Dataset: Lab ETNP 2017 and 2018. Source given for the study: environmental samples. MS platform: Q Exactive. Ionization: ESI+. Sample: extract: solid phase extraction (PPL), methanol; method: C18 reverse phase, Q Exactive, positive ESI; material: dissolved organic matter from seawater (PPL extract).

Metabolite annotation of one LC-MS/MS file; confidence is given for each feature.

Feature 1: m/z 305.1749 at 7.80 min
m/z:305.1736; i:1.00; assignment:precursor / m/z:287.1642; i:0.55; assignment:C18H23O3+ (loss of H2O) / m/z:269.1531; i:0.13; assignment:C18H21O2+ (loss of 2 H2O) / m/z:259.1698; i:0.25; assignment:C17H23O2+ (loss of CH2O2) / m/z:245.1546; i:0.18; assignment:C16H21O2+ (loss of C2H4O2) / m/z:241.1590; i:0.20; assignment:C17H21O+ (loss of CH2O2 + H2O) / m/z:199.1476; i:0.12; assignment:C15H19+ / m/z:185.1329; i:0.12; assignment:C14H17+ / m/z:175.1119; i:0.12; assignment:C12H15O+ / m/z:173.1325; i:0.18; assignment:C13H17+ / m/z:171.1167; i:0.14; assignment:C13H15+ / m/z:159.1170; i:0.14; assignment:C12H15+ / m/z:157.1012; i:0.15; assignment:C12H13+ / m/z:145.1014; i:0.14; assignment:C11H13+ / m/z:133.1012; i:0.12; assignment:C10H13+ / m/z:119.0857; i:0.14; assignment:C9H11+ / m/z:107.0855; i:0.13; assignment:C8H11+ / m/z:95.0857; i:0.11; assignment:C7H11+
Composition C18H25O4+; not identified further. Estimated probability 1.00.

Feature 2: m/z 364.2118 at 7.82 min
m/z:347.1850; i:1.00; assignment:C20H27O5+ (loss of NH3) / m/z:347.1477; i:0.18 / m/z:329.2106; i:0.11 / m/z:329.1751; i:0.52; assignment:C20H25O4+ (loss of H2O + NH3) / m/z:329.1385; i:0.09 / m/z:319.1906; i:0.12; assignment:C19H27O4+ (loss of CH3NO) / m/z:311.1644; i:0.20; assignment:C20H23O3+ (loss of 2 H2O + NH3) / m/z:301.1801; i:0.37; assignment:C19H25O3+ (loss of CH5NO2) / m/z:301.1455; i:0.11 / m/z:287.1641; i:0.15; assignment:C18H23O3+ (loss of C2H7NO2) / m/z:285.1851; i:0.37; assignment:C19H25O2+ (loss of CH5NO3) / m/z:283.1696; i:0.30; assignment:C19H23O2+ (loss of CH7NO3) / m/z:273.1847; i:0.29; assignment:C18H25O2+ (loss of C2H5NO3) / m/z:269.1538; i:0.15; assignment:C18H21O2+ (loss of C2H9NO3) / m/z:255.1748; i:0.14; assignment:C18H23O+ / m/z:230.1180; i:0.11; assignment:C14H16NO2+ / m/z:159.1171; i:0.09; assignment:C12H15+ / m/z:145.1014; i:0.08; assignment:C11H13+
Likely formula C20H26O5 ([M+NH4]+, ion C20H30NO5+). Estimated probability 0.92.

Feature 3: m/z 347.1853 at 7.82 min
m/z:347.1847; i:1.00; assignment:precursor / m/z:330.1780; i:0.09 / m/z:329.2111; i:0.09 / m/z:329.1753; i:0.35; assignment:C20H25O4+ (loss of H2O) / m/z:311.1643; i:0.18; assignment:C20H23O3+ (loss of 2 H2O) / m/z:301.1797; i:0.48; assignment:C19H25O3+ (loss of CH2O2) / m/z:287.1648; i:0.10; assignment:C18H23O3+ (loss of C2H4O2) / m/z:283.1694; i:0.25; assignment:C19H23O2+ (loss of CH2O2 + H2O) / m/z:269.1541; i:0.13; assignment:C18H21O2+ (loss of C2H6O3) / m/z:255.1387; i:0.08; assignment:C17H19O2+ (loss of C3H8O3) / m/z:241.1600; i:0.09 / m/z:223.1485; i:0.09; assignment:C17H19+ / m/z:171.1172; i:0.12; assignment:C13H15+ / m/z:161.0964; i:0.08; assignment:C11H13O+ / m/z:157.1015; i:0.09; assignment:C12H13+ / m/z:149.0964; i:0.09; assignment:C10H13O+ / m/z:133.1016; i:0.08; assignment:C10H13+ / m/z:119.0857; i:0.12; assignment:C9H11+
Composition C20H27O5+; not identified further. Estimated probability 0.99.

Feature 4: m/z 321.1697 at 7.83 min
m/z:321.1692; i:1.00; assignment:precursor / m/z:304.1913; i:0.25 / m/z:303.1949; i:0.27 / m/z:303.1593; i:0.45; assignment:C18H23O4+ (loss of H2O) / m/z:285.1849; i:0.18 / m/z:285.1486; i:0.20; assignment:C18H21O3+ (loss of 2 H2O) / m/z:275.1644; i:0.32; assignment:C17H23O3+ (loss of CH2O2) / m/z:261.1487; i:0.18; assignment:C16H21O3+ (loss of C2H4O2) / m/z:257.1536; i:0.26; assignment:C17H21O2+ (loss of CH2O2 + H2O) / m/z:243.1382; i:0.23; assignment:C16H19O2+ (loss of C2H6O3) / m/z:175.1123; i:0.20; assignment:C12H15O+ / m/z:173.1330; i:0.21; assignment:C13H17+ / m/z:159.1173; i:0.27; assignment:C12H15+ / m/z:157.1014; i:0.18; assignment:C12H13+ / m/z:145.1013; i:0.19; assignment:C11H13+ / m/z:121.1015; i:0.19; assignment:C9H13+ / m/z:119.0857; i:0.21; assignment:C9H11+ / m/z:107.0857; i:0.18; assignment:C8H11+
Likely formula C18H24O5 ([M+H]+, ion C18H25O5+). Estimated probability 0.87.

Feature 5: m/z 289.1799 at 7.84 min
m/z:289.1807; i:1.00; assignment:precursor / m/z:271.1697; i:0.53; assignment:C18H23O2+ (loss of H2O) / m/z:253.1576; i:0.14 / m/z:243.1750; i:0.24; assignment:C17H23O+ (loss of CH2O2) / m/z:243.1381; i:0.13; assignment:C16H19O2+ (loss of C2H6O) / m/z:231.1381; i:0.19; assignment:C15H19O2+ (loss of C3H6O) / m/z:229.1591; i:0.21; assignment:C16H21O+ (loss of C2H4O2) / m/z:225.1644; i:0.13; assignment:C17H21+ (loss of CH2O2 + H2O) / m/z:189.1275; i:0.15; assignment:C13H17O+ / m/z:187.1117; i:0.17; assignment:C13H15O+ / m/z:159.1174; i:0.16; assignment:C12H15+ / m/z:145.1009; i:0.14; assignment:C11H13+ / m/z:137.0962; i:0.17; assignment:C9H13O+ / m/z:135.0807; i:0.13; assignment:C9H11O+ / m/z:133.1012; i:0.13; assignment:C10H13+ / m/z:119.0855; i:0.15; assignment:C9H11+ / m/z:107.0859; i:0.17; assignment:C8H11+ / m/z:90.9769; i:0.25
Composition C18H25O3+; not identified further. Estimated probability 0.99.
Candidates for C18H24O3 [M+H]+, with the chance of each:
  CC(=O)C=CC=C(C)C=CC1=C(C)C(=O)C(O)CC1(C)C: 0.19
  something else: 0.81

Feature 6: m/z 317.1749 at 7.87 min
m/z:317.1745; i:1.00; assignment:precursor / m/z:299.2001; i:0.09 / m/z:299.1644; i:0.38; assignment:C19H23O3+ (loss of H2O) / m/z:281.1533; i:0.11; assignment:C19H21O2+ (loss of 2 H2O) / m/z:271.1695; i:0.24; assignment:C18H23O2+ (loss of CH2O2) / m/z:257.1548; i:0.18; assignment:C17H21O2+ (loss of C2H4O2) / m/z:253.1585; i:0.13; assignment:C18H21O+ (loss of CH2O2 + H2O) / m/z:239.1442; i:0.09; assignment:C17H19O+ (loss of C2H6O3) / m/z:215.1436; i:0.09; assignment:C15H19O+ / m/z:197.1328; i:0.10; assignment:C15H17+ / m/z:187.1121; i:0.10; assignment:C13H15O+ / m/z:173.0967; i:0.10; assignment:C12H13O+ / m/z:171.1169; i:0.09; assignment:C13H15+ / m/z:159.1173; i:0.13; assignment:C12H15+ / m/z:157.1009; i:0.13; assignment:C12H13+ / m/z:145.1015; i:0.10; assignment:C11H13+ / m/z:119.0855; i:0.10; assignment:C9H11+ / m/z:107.0857; i:0.11; assignment:C8H11+
Composition C19H25O4+; not identified further. Estimated probability 1.00.

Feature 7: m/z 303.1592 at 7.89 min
m/z:303.1590; i:1.00; assignment:precursor / m/z:285.1846; i:0.18 / m/z:285.1489; i:0.31; assignment:C18H21O3+ (loss of H2O) / m/z:257.1542; i:0.31; assignment:C17H21O2+ (loss of CH2O2) / m/z:243.1395; i:0.14 / m/z:241.1593; i:0.11; assignment:C17H21O+ (loss of CH2O3) / m/z:239.1441; i:0.10; assignment:C17H19O+ (loss of CH2O2 + H2O) / m/z:215.1428; i:0.13; assignment:C15H19O+ (loss of C3H4O3) / m/z:211.1484; i:0.10; assignment:C16H19+ (loss of C2H4O4) / m/z:197.1326; i:0.11; assignment:C15H17+ / m/z:173.1328; i:0.10; assignment:C13H17+ / m/z:173.0963; i:0.12; assignment:C12H13O+ / m/z:171.1167; i:0.13; assignment:C13H15+ / m/z:159.1172; i:0.10; assignment:C12H15+ / m/z:157.1016; i:0.14; assignment:C12H13+ / m/z:145.1014; i:0.18; assignment:C11H13+ / m/z:119.0858; i:0.12; assignment:C9H11+ / m/z:107.0857; i:0.11; assignment:C8H11+
Composition C18H23O4+; not identified further. Estimated probability 1.00.

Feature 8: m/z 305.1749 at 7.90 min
m/z:305.1738; i:1.00; assignment:precursor / m/z:287.1644; i:0.42; assignment:C18H23O3+ (loss of H2O) / m/z:269.1540; i:0.18; assignment:C18H21O2+ (loss of 2 H2O) / m/z:259.1693; i:0.33; assignment:C17H23O2+ (loss of CH2O2) / m/z:245.1539; i:0.22; assignment:C16H21O2+ (loss of C2H4O2) / m/z:241.1588; i:0.13; assignment:C17H21O+ (loss of CH2O2 + H2O) / m/z:227.1439; i:0.12; assignment:C16H19O+ (loss of C2H6O3) / m/z:201.1274; i:0.10; assignment:C14H17O+ / m/z:199.1483; i:0.16; assignment:C15H19+ / m/z:189.1272; i:0.10; assignment:C13H17O+ / m/z:185.1326; i:0.11; assignment:C14H17+ / m/z:173.1323; i:0.10; assignment:C13H17+ / m/z:171.1168; i:0.12; assignment:C13H15+ / m/z:159.1171; i:0.16; assignment:C12H15+ / m/z:157.1013; i:0.12; assignment:C12H13+ / m/z:121.1013; i:0.14; assignment:C9H13+ / m/z:119.0855; i:0.11; assignment:C9H11+ / m/z:107.0855; i:0.10; assignment:C8H11+
Composition C18H25O4+; not identified further. Estimated probability 1.00.

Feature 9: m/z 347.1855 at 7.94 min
m/z:347.1850; i:1.00; assignment:precursor / m/z:329.1754; i:0.41; assignment:C20H25O4+ (loss of H2O) / m/z:311.1645; i:0.14; assignment:C20H23O3+ (loss of 2 H2O) / m/z:301.1801; i:0.20; assignment:C19H25O3+ (loss of CH2O2) / m/z:287.1646; i:0.12; assignment:C18H23O3+ (loss of C2H4O2) / m/z:283.1687; i:0.19; assignment:C19H23O2+ (loss of CH2O2 + H2O) / m/z:269.1547; i:0.13; assignment:C18H21O2+ (loss of C2H6O3) / m/z:241.1590; i:0.15; assignment:C17H21O+ / m/z:183.1170; i:0.10; assignment:C14H15+ / m/z:173.1329; i:0.17; assignment:C13H17+ / m/z:161.0967; i:0.12; assignment:C11H13O+ / m/z:159.1174; i:0.10; assignment:C12H15+ / m/z:145.1011; i:0.12; assignment:C11H13+ / m/z:133.1014; i:0.12; assignment:C10H13+ / m/z:121.1013; i:0.11; assignment:C9H13+ / m/z:109.0652; i:0.10; assignment:C7H9O+ / m/z:95.0856; i:0.10; assignment:C7H11+ / m/z:93.0700; i:0.10; assignment:C7H9+
Composition C20H27O5+; not identified further. Estimated probability 1.00.

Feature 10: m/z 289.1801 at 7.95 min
m/z:289.1807; i:1.00; assignment:precursor / m/z:271.1697; i:0.44; assignment:C18H23O2+ (loss of H2O) / m/z:243.1746; i:0.25; assignment:C17H23O+ (loss of CH2O2) / m/z:229.1588; i:0.17; assignment:C16H21O+ (loss of C2H4O2) / m/z:201.1279; i:0.13; assignment:C14H17O+ (loss of C4H8O2) / m/z:189.1278; i:0.13; assignment:C13H17O+ / m/z:185.1328; i:0.14; assignment:C14H17+ / m/z:173.1330; i:0.12; assignment:C13H17+ / m/z:173.0967; i:0.12; assignment:C12H13O+ / m/z:171.1171; i:0.16; assignment:C13H15+ / m/z:159.1169; i:0.15; assignment:C12H15+ / m/z:157.1014; i:0.13; assignment:C12H13+ / m/z:145.1016; i:0.24; assignment:C11H13+ / m/z:119.0854; i:0.14; assignment:C9H11+ / m/z:109.0648; i:0.14; assignment:C7H9O+ / m/z:107.0858; i:0.11; assignment:C8H11+ / m/z:95.0858; i:0.13; assignment:C7H11+ / m/z:90.9768; i:0.20
Composition C18H25O3+; not identified further. Estimated probability 0.99.

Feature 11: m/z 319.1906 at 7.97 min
m/z:319.1909; i:1.00; assignment:precursor / m/z:301.1801; i:0.73; assignment:C19H25O3+ (loss of H2O) / m/z:301.1441; i:0.20 / m/z:283.1696; i:0.54; assignment:C19H23O2+ (loss of 2 H2O) / m/z:273.1854; i:0.32; assignment:C18H25O2+ (loss of CH2O2) / m/z:273.1494; i:0.20 / m/z:259.1698; i:0.28; assignment:C17H23O2+ (loss of C2H4O2) / m/z:255.1742; i:0.28; assignment:C18H23O+ (loss of CH2O2 + H2O) / m/z:241.1591; i:0.25; assignment:C17H21O+ (loss of C2H6O3) / m/z:227.1437; i:0.20 / m/z:223.1487; i:0.25; assignment:C17H19+ (loss of C2H8O4) / m/z:213.1280; i:0.19; assignment:C15H17O+ / m/z:185.1324; i:0.18; assignment:C14H17+ / m/z:171.1165; i:0.22; assignment:C13H15+ / m/z:159.1169; i:0.20; assignment:C12H15+ / m/z:145.1015; i:0.25; assignment:C11H13+ / m/z:133.1012; i:0.23; assignment:C10H13+ / m/z:107.0857; i:0.19; assignment:C8H11+
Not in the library, but it fragments like 3,8,12,16-tetramethyl-7,18-dioxatricyclo[13.3.0.06,8]octadeca-2,11,15-trien-17-one (CC1=CCCC2(C)OC2CCC(C)=CC2OC(=O)C(C)=C2CC1) offset by +1.9793 = +O -CH2. (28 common, 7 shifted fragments) Likely C19H26O4, observed as [M+H]+. The link is tentative.

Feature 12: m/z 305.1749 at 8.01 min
m/z:305.1743; i:1.00; assignment:precursor / m/z:287.1644; i:0.37; assignment:C18H23O3+ (loss of H2O) / m/z:269.1542; i:0.13; assignment:C18H21O2+ (loss of 2 H2O) / m/z:259.1697; i:0.22; assignment:C17H23O2+ (loss of CH2O2) / m/z:245.1534; i:0.16; assignment:C16H21O2+ (loss of C2H4O2) / m/z:241.1591; i:0.17; assignment:C17H21O+ (loss of CH2O2 + H2O) / m/z:227.1436; i:0.11; assignment:C16H19O+ (loss of C2H6O3) / m/z:199.1484; i:0.16; assignment:C15H19+ / m/z:197.1326; i:0.12; assignment:C15H17+ / m/z:187.1117; i:0.07; assignment:C13H15O+ / m/z:185.1330; i:0.08; assignment:C14H17+ / m/z:175.1120; i:0.09; assignment:C12H15O+ / m/z:171.1172; i:0.10; assignment:C13H15+ / m/z:163.0759; i:0.07; assignment:C10H11O2+ / m/z:159.1171; i:0.08; assignment:C12H15+ / m/z:157.1016; i:0.10; assignment:C12H13+ / m/z:119.0855; i:0.08; assignment:C9H11+ / m/z:107.0857; i:0.09; assignment:C8H11+
Composition C18H25O4+; not identified further. Estimated probability 1.00.

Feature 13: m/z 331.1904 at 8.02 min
m/z:331.1898; i:1.00; assignment:precursor / m/z:313.1806; i:0.31; assignment:C20H25O3+ (loss of H2O) / m/z:313.1436; i:0.10 / m/z:295.1696; i:0.10; assignment:C20H23O2+ (loss of 2 H2O) / m/z:285.1850; i:0.18; assignment:C19H25O2+ (loss of CH2O2) / m/z:285.1489; i:0.08; assignment:C18H21O3+ (loss of C2H6O) / m/z:271.1696; i:0.11; assignment:C18H23O2+ (loss of C2H4O2) / m/z:267.1749; i:0.12; assignment:C19H23O+ (loss of CH2O2 + H2O) / m/z:227.1433; i:0.08; assignment:C16H19O+ / m/z:225.1279; i:0.11; assignment:C16H17O+ / m/z:188.0528; i:0.11 / m/z:183.1169; i:0.10; assignment:C14H15+ / m/z:171.1167; i:0.09; assignment:C13H15+ / m/z:157.1015; i:0.08; assignment:C12H13+ / m/z:133.1014; i:0.08; assignment:C10H13+ / m/z:123.0807; i:0.08; assignment:C8H11O+ / m/z:119.0857; i:0.08; assignment:C9H11+ / m/z:107.0856; i:0.10; assignment:C8H11+
Composition C20H27O4+; not identified further. Estimated probability 1.00.

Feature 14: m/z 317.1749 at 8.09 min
m/z:317.1747; i:1.00; assignment:precursor / m/z:299.1998; i:0.11 / m/z:299.1648; i:0.34; assignment:C19H23O3+ (loss of H2O) / m/z:271.1696; i:0.22; assignment:C18H23O2+ (loss of CH2O2) / m/z:257.1535; i:0.17; assignment:C17H21O2+ (loss of C2H4O2) / m/z:253.1596; i:0.10; assignment:C18H21O+ (loss of CH2O2 + H2O) / m/z:225.1647; i:0.07; assignment:C17H21+ (loss of C2H4O4) / m/z:211.1487; i:0.11; assignment:C16H19+ / m/z:197.1323; i:0.08; assignment:C15H17+ / m/z:187.1120; i:0.08; assignment:C13H15O+ / m/z:183.1175; i:0.09; assignment:C14H15+ / m/z:171.1171; i:0.09; assignment:C13H15+ / m/z:161.0965; i:0.20; assignment:C11H13O+ / m/z:159.1171; i:0.07; assignment:C12H15+ / m/z:157.1015; i:0.08; assignment:C12H13+ / m/z:145.1017; i:0.08; assignment:C11H13+ / m/z:133.1014; i:0.10; assignment:C10H13+ / m/z:119.0857; i:0.10; assignment:C9H11+
Composition C19H25O4+; not identified further. Estimated probability 1.00.

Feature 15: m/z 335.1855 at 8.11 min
m/z:335.1842; i:1.00; assignment:precursor / m/z:318.1788; i:0.14 / m/z:317.2112; i:0.28 / m/z:317.1748; i:0.45; assignment:C19H25O4+ (loss of H2O) / m/z:299.1645; i:0.22; assignment:C19H23O3+ (loss of 2 H2O) / m/z:271.1690; i:0.23; assignment:C18H23O2+ (loss of CH2O2 + H2O) / m/z:257.1542; i:0.19; assignment:C17H21O2+ (loss of C2H6O3) / m/z:187.1486; i:0.13; assignment:C14H19+ / m/z:185.1331; i:0.15; assignment:C14H17+ / m/z:175.1122; i:0.15; assignment:C12H15O+ / m/z:171.1172; i:0.14; assignment:C13H15+ / m/z:159.1171; i:0.17; assignment:C12H15+ / m/z:157.1017; i:0.20; assignment:C12H13+ / m/z:145.1016; i:0.18; assignment:C11H13+ / m/z:133.1011; i:0.13; assignment:C10H13+ / m/z:123.0805; i:0.14; assignment:C8H11O+ / m/z:107.0856; i:0.15; assignment:C8H11+ / m/z:95.0857; i:0.13; assignment:C7H11+
Composition C19H27O5+; not identified further. Estimated probability 1.00.

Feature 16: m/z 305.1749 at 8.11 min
m/z:305.1746; i:1.00; assignment:precursor / m/z:287.1641; i:0.48; assignment:C18H23O3+ (loss of H2O) / m/z:269.1539; i:0.17; assignment:C18H21O2+ (loss of 2 H2O) / m/z:259.1701; i:0.26; assignment:C17H23O2+ (loss of CH2O2) / m/z:245.1532; i:0.20; assignment:C16H21O2+ (loss of C2H4O2) / m/z:241.1590; i:0.20; assignment:C17H21O+ (loss of CH2O2 + H2O) / m/z:227.1432; i:0.10; assignment:C16H19O+ (loss of C2H6O3) / m/z:213.1642; i:0.11; assignment:C16H21+ (loss of C2H4O4) / m/z:199.1492; i:0.12; assignment:C15H19+ / m/z:185.1327; i:0.13; assignment:C14H17+ / m/z:175.1119; i:0.10; assignment:C12H15O+ / m/z:173.1329; i:0.14; assignment:C13H17+ / m/z:171.1165; i:0.15; assignment:C13H15+ / m/z:159.1168; i:0.12; assignment:C12H15+ / m/z:157.1017; i:0.13; assignment:C12H13+ / m/z:145.1014; i:0.15; assignment:C11H13+ / m/z:121.1013; i:0.10; assignment:C9H13+ / m/z:107.0856; i:0.12; assignment:C8H11+
Composition C18H25O4+; not identified further. Estimated probability 1.00.

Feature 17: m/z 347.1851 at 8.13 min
m/z:347.1841; i:1.00; assignment:precursor / m/z:329.2113; i:0.05 / m/z:329.1750; i:0.11; assignment:C20H25O4+ (loss of H2O) / m/z:311.1664; i:0.06 / m/z:301.1789; i:0.05 / m/z:287.1638; i:0.04; assignment:C18H23O3+ (loss of C2H4O2) / m/z:283.1697; i:0.07; assignment:C19H23O2+ (loss of CH2O2 + H2O) / m/z:269.1541; i:0.06; assignment:C18H21O2+ (loss of C2H6O3) / m/z:241.1589; i:0.04; assignment:C17H21O+ / m/z:203.1065; i:0.04; assignment:C13H15O2+ / m/z:187.1126; i:0.04; assignment:C13H15O+ / m/z:173.1328; i:0.03; assignment:C13H17+ / m/z:159.1172; i:0.03; assignment:C12H15+ / m/z:157.1017; i:0.04; assignment:C12H13+ / m/z:133.1017; i:0.04; assignment:C10H13+ / m/z:123.0805; i:0.04; assignment:C8H11O+ / m/z:109.0652; i:0.04; assignment:C7H9O+ / m/z:107.0856; i:0.04; assignment:C8H11+
Composition C20H27O5+; not identified further. Estimated probability 0.99.

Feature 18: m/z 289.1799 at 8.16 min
m/z:289.1801; i:1.00; assignment:precursor / m/z:271.1696; i:0.38; assignment:C18H23O2+ (loss of H2O) / m/z:271.1334; i:0.12 / m/z:243.1748; i:0.33; assignment:C17H23O+ (loss of CH2O2) / m/z:229.1589; i:0.17; assignment:C16H21O+ (loss of C2H4O2) / m/z:225.1644; i:0.16; assignment:C17H21+ (loss of CH2O2 + H2O) / m/z:211.1480; i:0.11; assignment:C16H19+ (loss of C2H6O3) / m/z:199.1488; i:0.13; assignment:C15H19+ (loss of C3H6O3) / m/z:187.1121; i:0.25; assignment:C13H15O+ / m/z:171.1172; i:0.21; assignment:C13H15+ / m/z:161.1326; i:0.14; assignment:C12H17+ / m/z:159.1171; i:0.28; assignment:C12H15+ / m/z:157.1014; i:0.13; assignment:C12H13+ / m/z:145.1016; i:0.11; assignment:C11H13+ / m/z:133.1011; i:0.12; assignment:C10H13+ / m/z:121.1017; i:0.12; assignment:C9H13+ / m/z:119.0855; i:0.20; assignment:C9H11+ / m/z:90.9768; i:0.25
Composition C18H25O3+; not identified further. Estimated probability 0.99.

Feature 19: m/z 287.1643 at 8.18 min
m/z:287.1643; i:0.95; assignment:precursor / m/z:269.1539; i:0.28; assignment:C18H21O2+ (loss of H2O) / m/z:269.1179; i:0.62 / m/z:259.1335; i:1.00; assignment:C16H19O3+ (loss of C2H4) / m/z:241.1592; i:0.21; assignment:C17H21O+ (loss of CH2O2) / m/z:240.9105; i:0.16 / m/z:227.1441; i:0.14; assignment:C16H19O+ (loss of C2H4O2) / m/z:223.1488; i:0.08; assignment:C17H19+ (loss of CH2O2 + H2O) / m/z:213.1277; i:0.35; assignment:C15H17O+ (loss of C3H6O2) / m/z:189.1281; i:0.11; assignment:C13H17O+ (loss of C5H6O2) / m/z:187.1120; i:0.08; assignment:C13H15O+ / m/z:185.1324; i:0.09; assignment:C14H17+ / m/z:185.0968; i:0.09; assignment:C13H13O+ / m/z:171.1166; i:0.18; assignment:C13H15+ / m/z:157.1013; i:0.14; assignment:C12H13+ / m/z:145.1015; i:0.10; assignment:C11H13+ / m/z:143.0856; i:0.09; assignment:C11H11+ / m/z:95.0857; i:0.09; assignment:C7H11+
Composition C18H23O3+; not identified further. Estimated probability 1.00.

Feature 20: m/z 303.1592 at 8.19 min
m/z:303.1588; i:1.00; assignment:precursor / m/z:285.1851; i:0.34 / m/z:285.1487; i:0.30; assignment:C18H21O3+ (loss of H2O) / m/z:257.1902; i:0.17 / m/z:257.1540; i:0.27; assignment:C17H21O2+ (loss of CH2O2) / m/z:243.1385; i:0.17; assignment:C16H19O2+ (loss of C2H4O2) / m/z:233.1539; i:0.16; assignment:C15H21O2+ (loss of C3H2O2) / m/z:197.1330; i:0.18; assignment:C15H17+ / m/z:185.1323; i:0.16; assignment:C14H17+ / m/z:175.1121; i:0.13; assignment:C12H15O+ / m/z:173.1327; i:0.43; assignment:C13H17+ / m/z:171.1172; i:0.17; assignment:C13H15+ / m/z:145.1017; i:0.14; assignment:C11H13+ / m/z:133.1015; i:0.13; assignment:C10H13+ / m/z:121.1011; i:0.16; assignment:C9H13+ / m/z:119.0856; i:0.15; assignment:C9H11+ / m/z:107.0855; i:0.15; assignment:C8H11+ / m/z:95.0856; i:0.16; assignment:C7H11+
Composition C18H23O4+; not identified further. Estimated probability 0.99.

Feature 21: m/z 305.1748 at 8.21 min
m/z:305.1745; i:1.00; assignment:precursor / m/z:287.1646; i:0.57; assignment:C18H23O3+ (loss of H2O) / m/z:269.1548; i:0.23; assignment:C18H21O2+ (loss of 2 H2O) / m/z:259.1702; i:0.32; assignment:C17H23O2+ (loss of CH2O2) / m/z:245.1533; i:0.22; assignment:C16H21O2+ (loss of C2H4O2) / m/z:241.1595; i:0.19; assignment:C17H21O+ (loss of CH2O2 + H2O) / m/z:227.1438; i:0.14; assignment:C16H19O+ (loss of C2H6O3) / m/z:199.1485; i:0.13; assignment:C15H19+ / m/z:185.1327; i:0.16; assignment:C14H17+ / m/z:173.1329; i:0.11; assignment:C13H17+ / m/z:171.1174; i:0.11; assignment:C13H15+ / m/z:159.1172; i:0.18; assignment:C12H15+ / m/z:157.1013; i:0.13; assignment:C12H13+ / m/z:145.1010; i:0.15; assignment:C11H13+ / m/z:133.1015; i:0.12; assignment:C10H13+ / m/z:107.0857; i:0.11; assignment:C8H11+ / m/z:105.0701; i:0.11; assignment:C8H9+ / m/z:95.0856; i:0.12; assignment:C7H11+
Composition C18H25O4+; not identified further. Estimated probability 1.00.

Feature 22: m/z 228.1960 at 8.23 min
m/z:228.1960; i:0.12; assignment:precursor / m/z:210.1572; i:0.08 / m/z:193.1588; i:0.28; assignment:C13H21O+ (loss of H2O + NH3) / m/z:175.1483; i:0.65; assignment:C13H19+ (loss of 2 H2O + NH3) / m/z:151.1482; i:0.12; assignment:C11H19+ (loss of C2H7NO2) / m/z:147.1169; i:0.12; assignment:C11H15+ (loss of C2H11NO2) / m/z:137.0962; i:0.08 / m/z:133.1013; i:0.24; assignment:C10H13+ (loss of C3H13NO2) / m/z:119.0856; i:0.20; assignment:C9H11+ / m/z:111.0805; i:0.12; assignment:C7H11O+ / m/z:109.1013; i:0.66; assignment:C8H13+ / m/z:107.0856; i:0.08; assignment:C8H11+ / m/z:97.1013; i:0.26; assignment:C7H13+ / m/z:97.0649; i:0.09; assignment:C6H9O+ / m/z:95.0856; i:1.00; assignment:C7H11+ / m/z:93.0699; i:0.14; assignment:C7H9+ / m/z:83.0857; i:0.37; assignment:C6H11+ / m/z:81.0701; i:0.42; assignment:C6H9+
Composition C13H26NO2+; not identified further. Estimated probability 1.00.

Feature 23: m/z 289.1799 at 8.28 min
m/z:289.1804; i:1.00; assignment:precursor / m/z:271.1697; i:0.48; assignment:C18H23O2+ (loss of H2O) / m/z:253.1592; i:0.13; assignment:C18H21O+ (loss of 2 H2O) / m/z:243.1745; i:0.17; assignment:C17H23O+ (loss of CH2O2) / m/z:229.1590; i:0.17; assignment:C16H21O+ (loss of C2H4O2) / m/z:225.1644; i:0.13; assignment:C17H21+ (loss of CH2O2 + H2O) / m/z:215.1432; i:0.12; assignment:C15H19O+ (loss of C3H6O2) / m/z:211.1487; i:0.11; assignment:C16H19+ (loss of C2H6O3) / m/z:201.1277; i:0.12; assignment:C14H17O+ (loss of C4H8O2) / m/z:187.1125; i:0.15; assignment:C13H15O+ / m/z:173.1330; i:0.12; assignment:C13H17+ / m/z:173.0969; i:0.14; assignment:C12H13O+ / m/z:171.1175; i:0.13; assignment:C13H15+ / m/z:159.1165; i:0.14; assignment:C12H15+ / m/z:145.1015; i:0.17; assignment:C11H13+ / m/z:133.1013; i:0.11; assignment:C10H13+ / m/z:119.0859; i:0.12; assignment:C9H11+ / m/z:90.9768; i:0.31
Composition C18H25O3+; not identified further. Estimated probability 1.00.

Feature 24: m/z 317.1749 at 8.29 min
m/z:317.1745; i:1.00; assignment:precursor / m/z:299.2005; i:0.12 / m/z:299.1645; i:0.29; assignment:C19H23O3+ (loss of H2O) / m/z:281.1538; i:0.09; assignment:C19H21O2+ (loss of 2 H2O) / m/z:271.1699; i:0.18; assignment:C18H23O2+ (loss of CH2O2) / m/z:257.1541; i:0.17; assignment:C17H21O2+ (loss of C2H4O2) / m/z:253.1595; i:0.14; assignment:C18H21O+ (loss of CH2O2 + H2O) / m/z:239.1445; i:0.10 / m/z:219.1380; i:0.08; assignment:C14H19O2+ (loss of C5H6O2) / m/z:215.1072; i:0.08; assignment:C14H15O2+ / m/z:211.1486; i:0.09; assignment:C16H19+ / m/z:187.1123; i:0.07; assignment:C13H15O+ / m/z:173.1328; i:0.08; assignment:C13H17+ / m/z:171.1170; i:0.10; assignment:C13H15+ / m/z:169.1018; i:0.09; assignment:C13H13+ / m/z:161.0965; i:0.24; assignment:C11H13O+ / m/z:133.1014; i:0.07; assignment:C10H13+ / m/z:81.0702; i:0.08; assignment:C6H9+
Composition C19H25O4+; not identified further. Estimated probability 1.00.

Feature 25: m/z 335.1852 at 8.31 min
m/z:335.1842; i:1.00; assignment:precursor / m/z:318.1760; i:0.13 / m/z:317.2115; i:0.17 / m/z:317.1750; i:0.39; assignment:C19H25O4+ (loss of H2O) / m/z:303.1600; i:0.11; assignment:C18H23O4+ (loss of CH4O) / m/z:289.1803; i:0.13; assignment:C18H25O3+ (loss of CH2O2) / m/z:275.1649; i:0.18; assignment:C17H23O3+ (loss of C2H4O2) / m/z:271.1696; i:0.10; assignment:C18H23O2+ (loss of CH2O2 + H2O) / m/z:257.1530; i:0.15; assignment:C17H21O2+ (loss of C2H6O3) / m/z:211.1486; i:0.11; assignment:C16H19+ / m/z:201.1273; i:0.12; assignment:C14H17O+ / m/z:173.1329; i:0.10; assignment:C13H17+ / m/z:157.1021; i:0.11; assignment:C12H13+ / m/z:149.0964; i:0.11; assignment:C10H13O+ / m/z:145.1014; i:0.12; assignment:C11H13+ / m/z:133.1015; i:0.14; assignment:C10H13+ / m/z:119.0856; i:0.15; assignment:C9H11+ / m/z:107.0856; i:0.12; assignment:C8H11+
Composition C19H27O5+; not identified further. Estimated probability 0.99.

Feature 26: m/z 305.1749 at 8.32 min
m/z:305.1747; i:1.00; assignment:precursor / m/z:287.2001; i:0.11 / m/z:287.1646; i:0.40; assignment:C18H23O3+ (loss of H2O) / m/z:269.1543; i:0.10; assignment:C18H21O2+ (loss of 2 H2O) / m/z:259.1702; i:0.19; assignment:C17H23O2+ (loss of CH2O2) / m/z:247.1329; i:0.11; assignment:C15H19O3+ (loss of C3H6O) / m/z:245.1543; i:0.17; assignment:C16H21O2+ (loss of C2H4O2) / m/z:241.1592; i:0.11; assignment:C17H21O+ (loss of CH2O2 + H2O) / m/z:199.1481; i:0.10; assignment:C15H19+ / m/z:187.1119; i:0.11; assignment:C13H15O+ / m/z:185.1331; i:0.11; assignment:C14H17+ / m/z:173.1325; i:0.10; assignment:C13H17+ / m/z:171.1170; i:0.09; assignment:C13H15+ / m/z:161.0962; i:0.09; assignment:C11H13O+ / m/z:159.1172; i:0.13; assignment:C12H15+ / m/z:133.1013; i:0.11; assignment:C10H13+ / m/z:121.1014; i:0.10; assignment:C9H13+ / m/z:119.0855; i:0.11; assignment:C9H11+
Composition C18H25O4+; not identified further. Estimated probability 1.00.

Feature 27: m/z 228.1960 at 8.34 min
m/z:228.1963; i:0.13; assignment:precursor / m/z:193.1588; i:0.27; assignment:C13H21O+ (loss of H2O + NH3) / m/z:181.9510; i:0.10 / m/z:175.1483; i:0.69; assignment:C13H19+ (loss of 2 H2O + NH3) / m/z:163.9402; i:0.16 / m/z:151.1483; i:0.10; assignment:C11H19+ (loss of C2H7NO2) / m/z:147.1170; i:0.10; assignment:C11H15+ (loss of C2H11NO2) / m/z:133.1012; i:0.21; assignment:C10H13+ (loss of C3H13NO2) / m/z:119.0857; i:0.18; assignment:C9H11+ / m/z:111.0807; i:0.09; assignment:C7H11O+ / m/z:109.1013; i:0.63; assignment:C8H13+ / m/z:107.0856; i:0.08; assignment:C8H11+ / m/z:97.1013; i:0.26; assignment:C7H13+ / m/z:97.0650; i:0.11; assignment:C6H9O+ / m/z:95.0856; i:1.00; assignment:C7H11+ / m/z:93.0700; i:0.13; assignment:C7H9+ / m/z:83.0857; i:0.34; assignment:C6H11+ / m/z:81.0701; i:0.37; assignment:C6H9+
Composition C13H26NO2+; not identified further. Estimated probability 1.00.

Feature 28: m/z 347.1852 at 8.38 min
m/z:347.1844; i:1.00; assignment:precursor / m/z:329.2108; i:0.13 / m/z:329.1745; i:0.25; assignment:C20H25O4+ (loss of H2O) / m/z:311.1637; i:0.17; assignment:C20H23O3+ (loss of 2 H2O) / m/z:301.1805; i:0.11; assignment:C19H25O3+ (loss of CH2O2) / m/z:287.1637; i:0.13; assignment:C18H23O3+ (loss of C2H4O2) / m/z:283.1695; i:0.12; assignment:C19H23O2+ (loss of CH2O2 + H2O) / m/z:269.1545; i:0.12; assignment:C18H21O2+ (loss of C2H6O3) / m/z:241.1585; i:0.09; assignment:C17H21O+ / m/z:231.1385; i:0.09; assignment:C15H19O2+ / m/z:183.1170; i:0.09; assignment:C14H15+ / m/z:169.1015; i:0.08; assignment:C13H13+ / m/z:159.0805; i:0.08; assignment:C11H11O+ / m/z:157.1014; i:0.11; assignment:C12H13+ / m/z:147.0804; i:0.10; assignment:C10H11O+ / m/z:145.1018; i:0.11; assignment:C11H13+ / m/z:123.0803; i:0.10; assignment:C8H11O+ / m/z:119.0859; i:0.09; assignment:C9H11+
Composition C20H27O5+; not identified further. Estimated probability 0.99.

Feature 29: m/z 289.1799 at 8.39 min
m/z:289.1802; i:1.00; assignment:precursor / m/z:271.1696; i:0.69; assignment:C18H23O2+ (loss of H2O) / m/z:243.1746; i:0.25; assignment:C17H23O+ (loss of CH2O2) / m/z:243.1385; i:0.16; assignment:C16H19O2+ (loss of C2H6O) / m/z:229.1588; i:0.23; assignment:C16H21O+ (loss of C2H4O2) / m/z:229.1229; i:0.14; assignment:C15H17O2+ (loss of C3H8O) / m/z:220.9346; i:0.17 / m/z:215.1072; i:0.14; assignment:C14H15O2+ (loss of C4H10O) / m/z:187.1120; i:0.20; assignment:C13H15O+ / m/z:185.1328; i:0.16; assignment:C14H17+ / m/z:175.1125; i:0.13; assignment:C12H15O+ / m/z:173.0965; i:0.18; assignment:C12H13O+ / m/z:171.1173; i:0.19; assignment:C13H15+ / m/z:159.1171; i:0.15; assignment:C12H15+ / m/z:157.1017; i:0.15; assignment:C12H13+ / m/z:145.1016; i:0.18; assignment:C11H13+ / m/z:119.0856; i:0.16; assignment:C9H11+ / m/z:90.9768; i:0.57
Composition C18H25O3+; not identified further. Estimated probability 1.00.
